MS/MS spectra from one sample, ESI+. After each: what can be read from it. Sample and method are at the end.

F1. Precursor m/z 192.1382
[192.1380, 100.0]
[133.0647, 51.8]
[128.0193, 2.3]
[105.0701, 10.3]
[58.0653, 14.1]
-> Composition C12H18NO+; not identified further. Elutes at 302 s.
Peaks:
58.0653 C3H8N+
105.0701 C8H9+
133.0647 C9H9O+
192.1380 C12H18NO+ (precursor)
Chance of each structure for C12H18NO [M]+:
30% (4-acetylphenyl)methyl-trimethylazanium, CC(=O)c1ccc(C[N+](C)(C)C)cc1
70% not listed

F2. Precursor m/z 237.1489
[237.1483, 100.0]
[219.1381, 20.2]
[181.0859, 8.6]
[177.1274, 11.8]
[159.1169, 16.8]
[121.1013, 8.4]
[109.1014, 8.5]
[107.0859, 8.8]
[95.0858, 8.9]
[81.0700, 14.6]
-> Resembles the [M+H-2H2O]+ spectrum of Dihydroartemisinin (CC1CCC2C(C)C(O)OC3OC4(C)CCC1C32OO4, m/z 249.1485); the precursor differs by -C. That gives C14H21O3+. The scaffold is a hypothesis. Elutes at 303 s.
Peaks:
81.0700 C6H9+
95.0858 C7H11+
107.0859 C8H11+
109.1014 C8H13+
121.1013 C9H13+
159.1169 C12H15+
177.1274 C12H17O+
219.1381 C14H19O2+
237.1483 C14H21O3+ (precursor)

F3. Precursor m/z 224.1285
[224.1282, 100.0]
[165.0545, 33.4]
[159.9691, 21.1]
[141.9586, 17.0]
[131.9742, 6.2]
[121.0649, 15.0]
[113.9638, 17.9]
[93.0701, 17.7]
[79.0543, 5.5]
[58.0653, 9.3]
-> Composition C12H18NO3+; not identified further. Elutes at 304 s.
Peaks:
58.0653 C3H8N+
79.0543 C6H7+
93.0701 C7H9+
121.0649 C8H9O+
165.0545 C9H9O3+
224.1282 C12H18NO3+ (precursor)

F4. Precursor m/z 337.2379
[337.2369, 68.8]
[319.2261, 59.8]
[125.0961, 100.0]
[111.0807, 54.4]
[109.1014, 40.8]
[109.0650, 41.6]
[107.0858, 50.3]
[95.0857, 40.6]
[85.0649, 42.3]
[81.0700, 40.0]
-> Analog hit: FA 18:2;O3 | [M+H-2H2O]+ | delta +44.0262 | +C2H4O. That gives C20H33O4+. Treat the relationship as a lead only. Elutes at 306 s.
Peaks:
81.0700 C6H9+
95.0857 C7H11+
107.0858 C8H11+
109.0650 C7H9O+
109.1014 C8H13+
111.0807 C7H11O+
125.0961 C8H13O+
319.2261 C20H31O3+
337.2369 C20H33O4+ (precursor)

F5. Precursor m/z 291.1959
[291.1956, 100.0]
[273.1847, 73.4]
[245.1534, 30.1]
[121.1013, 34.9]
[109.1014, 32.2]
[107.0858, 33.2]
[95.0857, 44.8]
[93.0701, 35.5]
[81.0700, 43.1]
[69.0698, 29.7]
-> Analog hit: FA 18:2;O3 | [M+H-2H2O]+ | delta -2.0157 | -H2. That gives C18H27O3+. Treat the relationship as a lead only. Elutes at 306 s.
Peaks:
69.0698 C5H9+
81.0700 C6H9+
93.0701 C7H9+
95.0857 C7H11+
107.0858 C8H11+
109.1014 C8H13+
121.1013 C9H13+
273.1847 C18H25O2+
291.1956 C18H27O3+ (precursor)

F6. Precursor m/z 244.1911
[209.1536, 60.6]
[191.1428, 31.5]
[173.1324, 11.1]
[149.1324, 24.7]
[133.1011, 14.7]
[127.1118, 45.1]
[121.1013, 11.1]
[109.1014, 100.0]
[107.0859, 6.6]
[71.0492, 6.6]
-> Composition C13H26NO3+; not identified further. Elutes at 307 s.
Peaks:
71.0492 C4H7O+
107.0859 C8H11+
109.1014 C8H13+
121.1013 C9H13+
127.1118 C8H15O+
133.1011 C10H13+
149.1324 C11H17+
173.1324 C13H17+
191.1428 C13H19O+
209.1536 C13H21O2+

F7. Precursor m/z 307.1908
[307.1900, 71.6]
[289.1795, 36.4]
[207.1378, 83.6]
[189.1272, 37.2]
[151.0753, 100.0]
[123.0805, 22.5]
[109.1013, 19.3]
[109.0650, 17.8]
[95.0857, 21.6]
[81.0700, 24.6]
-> Composition C18H27O4+; not identified further. Elutes at 308 s.
Peaks:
81.0700 C6H9+
95.0857 C7H11+
109.0650 C7H9O+
109.1013 C8H13+
123.0805 C8H11O+
151.0753 C9H11O2+
189.1272 C13H17O+
207.1378 C13H19O2+
289.1795 C18H25O3+
307.1900 C18H27O4+ (precursor)

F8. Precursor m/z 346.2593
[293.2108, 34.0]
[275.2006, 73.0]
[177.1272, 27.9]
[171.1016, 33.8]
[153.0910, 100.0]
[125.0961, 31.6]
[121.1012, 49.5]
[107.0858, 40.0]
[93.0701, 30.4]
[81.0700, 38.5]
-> Ion C18H36NO5+, likely [M+NH4]+ of C18H32O5; structure open. Likely class: Fatty Acyls. Elutes at 308 s.
Peaks:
81.0700 C6H9+
93.0701 C7H9+
107.0858 C8H11+
121.1012 C9H13+
125.0961 C8H13O+
153.0910 C9H13O2+
171.1016 C9H15O3+
177.1272 C12H17O+
275.2006 C18H27O2+
293.2108 C18H29O3+

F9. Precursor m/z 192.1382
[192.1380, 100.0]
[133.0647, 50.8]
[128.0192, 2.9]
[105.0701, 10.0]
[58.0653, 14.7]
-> Composition C12H18NO+; not identified further. Elutes at 309 s.
Peaks:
58.0653 C3H8N+
105.0701 C8H9+
133.0647 C9H9O+
192.1380 C12H18NO+ (precursor)
Chance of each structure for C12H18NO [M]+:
30% (4-acetylphenyl)methyl-trimethylazanium, CC(=O)c1ccc(C[N+](C)(C)C)cc1
70% not listed

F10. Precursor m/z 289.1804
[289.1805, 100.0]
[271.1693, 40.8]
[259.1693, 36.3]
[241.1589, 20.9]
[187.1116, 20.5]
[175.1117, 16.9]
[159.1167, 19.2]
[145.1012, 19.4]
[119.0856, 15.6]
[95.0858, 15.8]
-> Composition C18H25O3+; not identified further. May be an in-source fragment of F7. Elutes at 309 s.
Peaks:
95.0858 C7H11+
119.0856 C9H11+
145.1012 C11H13+
159.1167 C12H15+
175.1117 C12H15O+
187.1116 C13H15O+
241.1589 C17H21O+
259.1693 C17H23O2+
271.1693 C18H23O2+
289.1805 C18H25O3+ (precursor)

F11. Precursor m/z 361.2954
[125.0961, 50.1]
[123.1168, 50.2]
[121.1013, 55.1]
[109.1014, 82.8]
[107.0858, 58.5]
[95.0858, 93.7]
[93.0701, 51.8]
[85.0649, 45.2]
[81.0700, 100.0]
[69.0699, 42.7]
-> Ion C20H41O5+, likely [M+H]+ of C20H40O5; structure open. Elutes at 310 s.
Peaks:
69.0699 C5H9+
81.0700 C6H9+
85.0649 C5H9O+
93.0701 C7H9+
95.0858 C7H11+
107.0858 C8H11+
109.1014 C8H13+
121.1013 C9H13+
123.1168 C9H15+
125.0961 C8H13O+

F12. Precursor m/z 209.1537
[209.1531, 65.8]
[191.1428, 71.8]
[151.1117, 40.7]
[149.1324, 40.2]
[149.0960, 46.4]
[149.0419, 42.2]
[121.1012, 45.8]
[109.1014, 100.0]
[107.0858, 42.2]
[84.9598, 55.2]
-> Composition C13H21O2+; not identified further. Elutes at 311 s.
Peaks:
107.0858 C8H11+
109.1014 C8H13+
121.1012 C9H13+
149.0960 C10H13O+
149.1324 C11H17+
151.1117 C10H15O+
191.1428 C13H19O+
209.1531 C13H21O2+ (precursor)

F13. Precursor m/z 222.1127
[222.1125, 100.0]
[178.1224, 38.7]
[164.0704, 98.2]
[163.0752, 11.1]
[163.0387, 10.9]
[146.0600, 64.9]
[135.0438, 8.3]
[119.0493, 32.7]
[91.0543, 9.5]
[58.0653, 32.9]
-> Composition C12H16NO3+; not identified further. Elutes at 312 s.
Peaks:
58.0653 C3H8N+
91.0543 C7H7+
119.0493 C8H7O+
135.0438 C8H7O2+
146.0600 C9H8NO+
163.0387 C9H7O3+
163.0752 C10H11O2+
164.0704 C9H10NO2+
178.1224 C11H16NO+
222.1125 C12H16NO3+ (precursor)
Chance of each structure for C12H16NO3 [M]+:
8% C[N+](C)(C)C(C(=O)O)C(=O)c1ccccc1 (in silico)
3% C[N+](C)(C)CC(=O)c1ccc(C(=O)O)cc1 (in silico)
3% C[N+](C)(C)CC(=O)c1ccccc1C(=O)O (in silico)
86% not listed

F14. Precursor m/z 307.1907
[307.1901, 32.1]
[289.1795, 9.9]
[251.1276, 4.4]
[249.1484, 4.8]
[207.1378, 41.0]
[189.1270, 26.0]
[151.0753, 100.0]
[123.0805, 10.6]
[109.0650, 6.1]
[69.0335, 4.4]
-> Composition C18H27O4+; not identified further. Elutes at 314 s.
Peaks:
69.0335 C4H5O+
109.0650 C7H9O+
123.0805 C8H11O+
151.0753 C9H11O2+
189.1270 C13H17O+
207.1378 C13H19O2+
249.1484 C15H21O3+
251.1276 C14H19O4+
289.1795 C18H25O3+
307.1901 C18H27O4+ (precursor)

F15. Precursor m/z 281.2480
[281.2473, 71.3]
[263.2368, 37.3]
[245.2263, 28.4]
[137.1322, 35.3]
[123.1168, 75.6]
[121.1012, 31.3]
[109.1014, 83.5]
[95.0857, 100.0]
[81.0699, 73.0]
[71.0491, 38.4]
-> Composition C18H33O2+; not identified further. Elutes at 315 s.
Peaks:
71.0491 C4H7O+
81.0699 C6H9+
95.0857 C7H11+
109.1014 C8H13+
121.1012 C9H13+
123.1168 C9H15+
137.1322 C10H17+
245.2263 C18H29+
263.2368 C18H31O+
281.2473 C18H33O2+ (precursor)

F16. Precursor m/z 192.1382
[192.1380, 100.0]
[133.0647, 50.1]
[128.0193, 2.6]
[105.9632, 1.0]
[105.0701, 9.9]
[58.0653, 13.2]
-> Composition C12H18NO+; not identified further. Elutes at 315 s.
Peaks:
58.0653 C3H8N+
105.0701 C8H9+
133.0647 C9H9O+
192.1380 C12H18NO+ (precursor)
Chance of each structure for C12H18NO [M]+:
30% (4-acetylphenyl)methyl-trimethylazanium, CC(=O)c1ccc(C[N+](C)(C)C)cc1
70% not listed

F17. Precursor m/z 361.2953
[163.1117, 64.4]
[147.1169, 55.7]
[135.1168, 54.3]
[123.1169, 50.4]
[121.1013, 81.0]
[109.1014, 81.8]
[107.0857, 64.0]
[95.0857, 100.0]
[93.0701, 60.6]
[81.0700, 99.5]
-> Ion C20H41O5+, likely [M+H]+ of C20H40O5; structure open. Elutes at 316 s.
Peaks:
81.0700 C6H9+
93.0701 C7H9+
95.0857 C7H11+
107.0857 C8H11+
109.1014 C8H13+
121.1013 C9H13+
123.1169 C9H15+
135.1168 C10H15+
147.1169 C11H15+
163.1117 C11H15O+

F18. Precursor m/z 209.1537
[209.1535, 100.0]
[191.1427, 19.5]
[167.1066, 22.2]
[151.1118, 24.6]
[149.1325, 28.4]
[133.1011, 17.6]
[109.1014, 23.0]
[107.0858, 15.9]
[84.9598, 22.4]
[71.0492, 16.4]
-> Composition C13H21O2+; not identified further. Elutes at 318 s.
Peaks:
71.0492 C4H7O+
107.0858 C8H11+
109.1014 C8H13+
133.1011 C10H13+
149.1325 C11H17+
151.1118 C10H15O+
167.1066 C10H15O2+
191.1427 C13H19O+
209.1535 C13H21O2+ (precursor)

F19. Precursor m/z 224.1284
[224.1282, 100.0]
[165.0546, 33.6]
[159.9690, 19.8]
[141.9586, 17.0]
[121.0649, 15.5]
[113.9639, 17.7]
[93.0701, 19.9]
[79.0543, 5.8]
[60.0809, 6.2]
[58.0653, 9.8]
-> Composition C12H18NO3+; not identified further. Elutes at 318 s.
Peaks:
58.0653 C3H8N+
60.0809 C3H10N+
79.0543 C6H7+
93.0701 C7H9+
121.0649 C8H9O+
165.0546 C9H9O3+
224.1282 C12H18NO3+ (precursor)

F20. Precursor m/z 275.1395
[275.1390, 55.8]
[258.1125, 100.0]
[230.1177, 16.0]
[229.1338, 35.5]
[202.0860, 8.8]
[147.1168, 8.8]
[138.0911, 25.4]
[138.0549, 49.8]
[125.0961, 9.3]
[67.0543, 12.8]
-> Ion C15H19N2O3+, likely [M+H]+ of C15H18N2O3; structure open. Elutes at 318 s.
Peaks:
67.0543 C5H7+
125.0961 C8H13O+
138.0549 C7H8NO2+
138.0911 C8H12NO+
147.1168 C11H15+
202.0860 C12H12NO2+
229.1338 C14H17N2O+
230.1177 C14H16NO2+
258.1125 C15H16NO3+
275.1390 C15H19N2O3+ (precursor)

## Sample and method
Study organism: Cyanobacteria
Instrument: Q Exactive
Study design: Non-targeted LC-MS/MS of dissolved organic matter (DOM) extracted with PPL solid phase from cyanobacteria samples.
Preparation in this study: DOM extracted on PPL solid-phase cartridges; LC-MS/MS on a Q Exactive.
Extract: PPL solid phase extraction
Material: dissolved organic matter PPL extract
Data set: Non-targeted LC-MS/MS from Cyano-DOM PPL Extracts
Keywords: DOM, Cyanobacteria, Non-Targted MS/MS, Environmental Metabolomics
